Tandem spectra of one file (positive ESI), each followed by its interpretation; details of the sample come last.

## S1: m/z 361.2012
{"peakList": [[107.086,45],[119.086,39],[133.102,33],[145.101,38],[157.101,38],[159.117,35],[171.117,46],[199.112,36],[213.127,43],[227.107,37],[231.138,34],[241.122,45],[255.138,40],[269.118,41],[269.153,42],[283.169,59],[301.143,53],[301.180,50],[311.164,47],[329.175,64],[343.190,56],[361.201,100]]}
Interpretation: Composition C21H29O5+; not identified further. Retention time: 9.5 min.
Annotated peaks: 361.201 = C21H29O5+ (precursor) | 343.190 = C21H27O4+ | 329.175 = C20H25O4+ | 311.164 = C20H23O3+ | 301.180 = C19H25O3+ | 301.143 = C18H21O4+ | 283.169 = C19H23O2+ | 255.138 = C17H19O2+ | 241.122 = C16H17O2+ | 231.138 = C15H19O2+ | 227.107 = C15H15O2+ | 213.127 = C15H17O+ | 199.112 = C14H15O+ | 171.117 = C13H15+ | 159.117 = C12H15+ | 157.101 = C12H13+ | 145.101 = C11H13+ | 133.102 = C10H13+ | 119.086 = C9H11+ | 107.086 = C8H11+

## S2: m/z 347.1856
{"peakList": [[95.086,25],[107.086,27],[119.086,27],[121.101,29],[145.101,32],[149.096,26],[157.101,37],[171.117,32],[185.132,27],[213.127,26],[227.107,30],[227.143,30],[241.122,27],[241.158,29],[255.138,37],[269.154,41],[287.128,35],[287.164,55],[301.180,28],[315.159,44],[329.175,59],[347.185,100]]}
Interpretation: Composition C20H27O5+; not identified further. Retention time: 9.5 min.
Annotated peaks: 347.185 = C20H27O5+ (precursor) | 329.175 = C20H25O4+ | 315.159 = C19H23O4+ | 301.180 = C19H25O3+ | 287.164 = C18H23O3+ | 287.128 = C17H19O4+ | 269.154 = C18H21O2+ | 241.122 = C16H17O2+ | 227.143 = C16H19O+ | 227.107 = C15H15O2+ | 213.127 = C15H17O+ | 185.132 = C14H17+ | 171.117 = C13H15+ | 157.101 = C12H13+ | 149.096 = C10H13O+ | 145.101 = C11H13+ | 121.101 = C9H13+ | 119.086 = C9H11+ | 107.086 = C8H11+ | 95.086 = C7H11+

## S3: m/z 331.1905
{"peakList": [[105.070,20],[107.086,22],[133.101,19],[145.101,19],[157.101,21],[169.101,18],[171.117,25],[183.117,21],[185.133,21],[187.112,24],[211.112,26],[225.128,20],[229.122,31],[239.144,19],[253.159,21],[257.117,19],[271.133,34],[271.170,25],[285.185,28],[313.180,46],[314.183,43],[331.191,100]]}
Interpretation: Composition C20H27O4+; not identified further. Retention time: 9.5 min.
Annotated peaks: 331.191 = C20H27O4+ (precursor) | 313.180 = C20H25O3+ | 285.185 = C19H25O2+ | 271.170 = C18H23O2+ | 271.133 = C17H19O3+ | 257.117 = C16H17O3+ | 253.159 = C18H21O+ | 239.144 = C17H19O+ | 225.128 = C16H17O+ | 211.112 = C15H15O+ | 187.112 = C13H15O+ | 185.133 = C14H17+ | 183.117 = C14H15+ | 171.117 = C13H15+ | 169.101 = C13H13+ | 157.101 = C12H13+ | 145.101 = C11H13+ | 133.101 = C10H13+ | 107.086 = C8H11+ | 105.070 = C8H9+

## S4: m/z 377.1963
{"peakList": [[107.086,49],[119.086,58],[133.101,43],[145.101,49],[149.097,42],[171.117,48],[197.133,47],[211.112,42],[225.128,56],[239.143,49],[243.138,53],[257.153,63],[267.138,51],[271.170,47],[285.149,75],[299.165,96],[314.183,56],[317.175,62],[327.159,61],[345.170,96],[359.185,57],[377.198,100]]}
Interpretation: C21H29O6+; most likely C21H28O6 as [M+H]+. No structure assigned. Likely class: Prenol lipids. Retention time: 9.5 min.
Annotated peaks: 377.198 = C21H29O6+ (precursor) | 345.170 = C20H25O5+ | 327.159 = C20H23O4+ | 317.175 = C19H25O4+ | 299.165 = C19H23O3+ | 285.149 = C18H21O3+ | 271.170 = C18H23O2+ | 267.138 = C18H19O2+ | 243.138 = C16H19O2+ | 239.143 = C17H19O+ | 225.128 = C16H17O+ | 211.112 = C15H15O+ | 197.133 = C15H17+ | 171.117 = C13H15+ | 149.097 = C10H13O+ | 145.101 = C11H13+ | 133.101 = C10H13+ | 119.086 = C9H11+ | 107.086 = C8H11+

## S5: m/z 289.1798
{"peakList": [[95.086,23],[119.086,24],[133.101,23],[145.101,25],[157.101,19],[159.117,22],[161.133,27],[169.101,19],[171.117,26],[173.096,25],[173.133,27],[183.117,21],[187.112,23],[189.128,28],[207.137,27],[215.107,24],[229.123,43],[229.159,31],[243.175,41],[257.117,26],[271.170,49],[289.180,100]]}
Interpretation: Composition C18H25O3+; not identified further. Retention time: 9.6 min.
Annotated peaks: 289.180 = C18H25O3+ (precursor) | 271.170 = C18H23O2+ | 243.175 = C17H23O+ | 229.159 = C16H21O+ | 229.123 = C15H17O2+ | 215.107 = C14H15O2+ | 189.128 = C13H17O+ | 187.112 = C13H15O+ | 183.117 = C14H15+ | 173.133 = C13H17+ | 171.117 = C13H15+ | 169.101 = C13H13+ | 161.133 = C12H17+ | 159.117 = C12H15+ | 157.101 = C12H13+ | 145.101 = C11H13+ | 133.101 = C10H13+ | 119.086 = C9H11+ | 95.086 = C7H11+

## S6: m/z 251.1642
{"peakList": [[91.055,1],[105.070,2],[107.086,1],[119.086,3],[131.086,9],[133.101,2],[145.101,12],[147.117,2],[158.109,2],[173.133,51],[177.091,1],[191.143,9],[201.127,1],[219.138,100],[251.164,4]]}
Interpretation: Composition C15H23O3+; not identified further. Retention time: 9.6 min.
Annotated peaks: 251.164 = C15H23O3+ (precursor) | 219.138 = C14H19O2+ | 191.143 = C13H19O+ | 173.133 = C13H17+ | 145.101 = C11H13+ | 131.086 = C10H11+

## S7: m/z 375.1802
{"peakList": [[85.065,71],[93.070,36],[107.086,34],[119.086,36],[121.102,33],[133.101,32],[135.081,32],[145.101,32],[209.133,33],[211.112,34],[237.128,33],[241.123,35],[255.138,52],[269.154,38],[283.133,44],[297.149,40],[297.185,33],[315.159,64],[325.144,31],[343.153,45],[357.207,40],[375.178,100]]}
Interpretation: Unassigned. Retention time: 9.6 min.

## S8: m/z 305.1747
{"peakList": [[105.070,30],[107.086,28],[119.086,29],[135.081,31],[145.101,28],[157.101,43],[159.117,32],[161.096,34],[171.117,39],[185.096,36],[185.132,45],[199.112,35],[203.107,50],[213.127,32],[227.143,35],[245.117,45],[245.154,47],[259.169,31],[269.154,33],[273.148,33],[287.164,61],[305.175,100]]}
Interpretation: Composition C18H25O4+; not identified further. Retention time: 9.6 min.
Annotated peaks: 305.175 = C18H25O4+ (precursor) | 287.164 = C18H23O3+ | 269.154 = C18H21O2+ | 245.154 = C16H21O2+ | 245.117 = C15H17O3+ | 213.127 = C15H17O+ | 203.107 = C13H15O2+ | 199.112 = C14H15O+ | 185.132 = C14H17+ | 185.096 = C13H13O+ | 171.117 = C13H15+ | 161.096 = C11H13O+ | 159.117 = C12H15+ | 157.101 = C12H13+ | 145.101 = C11H13+ | 135.081 = C9H11O+ | 119.086 = C9H11+ | 107.086 = C8H11+ | 105.070 = C8H9+

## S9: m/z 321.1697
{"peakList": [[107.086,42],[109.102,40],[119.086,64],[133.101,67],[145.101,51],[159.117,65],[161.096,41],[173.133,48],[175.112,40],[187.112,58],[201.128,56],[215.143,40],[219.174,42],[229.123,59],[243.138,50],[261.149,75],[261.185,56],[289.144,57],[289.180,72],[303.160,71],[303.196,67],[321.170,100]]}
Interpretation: C18H25O5+; most likely C18H24O5 as [M+H]+. No structure assigned. Retention time: 9.6 min.
Annotated peaks: 321.170 = C18H25O5+ (precursor) | 303.160 = C18H23O4+ | 289.144 = C17H21O4+ | 261.149 = C16H21O3+ | 229.123 = C15H17O2+ | 215.143 = C15H19O+ | 201.128 = C14H17O+ | 187.112 = C13H15O+ | 175.112 = C12H15O+ | 173.133 = C13H17+ | 161.096 = C11H13O+ | 159.117 = C12H15+ | 145.101 = C11H13+ | 133.101 = C10H13+ | 119.086 = C9H11+ | 109.102 = C8H13+ | 107.086 = C8H11+

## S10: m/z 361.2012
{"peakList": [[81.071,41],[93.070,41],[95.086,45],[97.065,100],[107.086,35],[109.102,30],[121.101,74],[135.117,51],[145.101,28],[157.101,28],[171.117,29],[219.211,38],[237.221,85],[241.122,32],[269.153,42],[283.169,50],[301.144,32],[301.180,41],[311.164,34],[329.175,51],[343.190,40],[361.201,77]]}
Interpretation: Composition C21H29O5+; not identified further. Retention time: 9.6 min.
Annotated peaks: 361.201 = C21H29O5+ (precursor) | 329.175 = C20H25O4+ | 301.180 = C19H25O3+ | 301.144 = C18H21O4+ | 283.169 = C19H23O2+ | 171.117 = C13H15+ | 157.101 = C12H13+ | 145.101 = C11H13+ | 135.117 = C10H15+ | 121.101 = C9H13+ | 109.102 = C8H13+ | 107.086 = C8H11+ | 97.065 = C6H9O+ | 95.086 = C7H11+ | 93.070 = C7H9+ | 81.071 = C6H9+

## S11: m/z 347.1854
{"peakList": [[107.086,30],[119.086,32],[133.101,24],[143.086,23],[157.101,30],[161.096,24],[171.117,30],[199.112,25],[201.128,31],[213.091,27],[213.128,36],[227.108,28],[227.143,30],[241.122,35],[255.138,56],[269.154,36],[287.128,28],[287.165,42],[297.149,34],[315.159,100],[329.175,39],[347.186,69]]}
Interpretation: Composition C20H27O5+; not identified further. Retention time: 9.6 min.
Annotated peaks: 347.186 = C20H27O5+ (precursor) | 329.175 = C20H25O4+ | 315.159 = C19H23O4+ | 297.149 = C19H21O3+ | 287.165 = C18H23O3+ | 287.128 = C17H19O4+ | 269.154 = C18H21O2+ | 255.138 = C17H19O2+ | 241.122 = C16H17O2+ | 227.108 = C15H15O2+ | 213.128 = C15H17O+ | 213.091 = C14H13O2+ | 201.128 = C14H17O+ | 199.112 = C14H15O+ | 171.117 = C13H15+ | 161.096 = C11H13O+ | 157.101 = C12H13+ | 143.086 = C11H11+ | 133.101 = C10H13+ | 119.086 = C9H11+ | 107.086 = C8H11+

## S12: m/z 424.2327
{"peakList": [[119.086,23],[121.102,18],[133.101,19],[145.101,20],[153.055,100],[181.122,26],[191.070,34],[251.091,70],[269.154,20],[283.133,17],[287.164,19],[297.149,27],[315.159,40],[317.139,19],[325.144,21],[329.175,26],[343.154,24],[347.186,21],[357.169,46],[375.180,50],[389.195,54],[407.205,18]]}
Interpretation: C22H34NO7+; most likely C22H30O7 as [M+NH4]+. No structure assigned. Retention time: 9.7 min.
Annotated peaks: 375.180 = C21H27O6+ | 347.186 = C20H27O5+ | 343.154 = C20H23O5+ | 329.175 = C20H25O4+ | 325.144 = C20H21O4+ | 315.159 = C19H23O4+ | 297.149 = C19H21O3+ | 287.164 = C18H23O3+ | 191.070 = C11H11O3+ | 181.122 = C11H17O2+ | 153.055 = C8H9O3+ | 145.101 = C11H13+ | 133.101 = C10H13+ | 121.102 = C9H13+ | 119.086 = C9H11+

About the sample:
Source given for the study: environmental samples
MS platform: Q Exactive
Preparation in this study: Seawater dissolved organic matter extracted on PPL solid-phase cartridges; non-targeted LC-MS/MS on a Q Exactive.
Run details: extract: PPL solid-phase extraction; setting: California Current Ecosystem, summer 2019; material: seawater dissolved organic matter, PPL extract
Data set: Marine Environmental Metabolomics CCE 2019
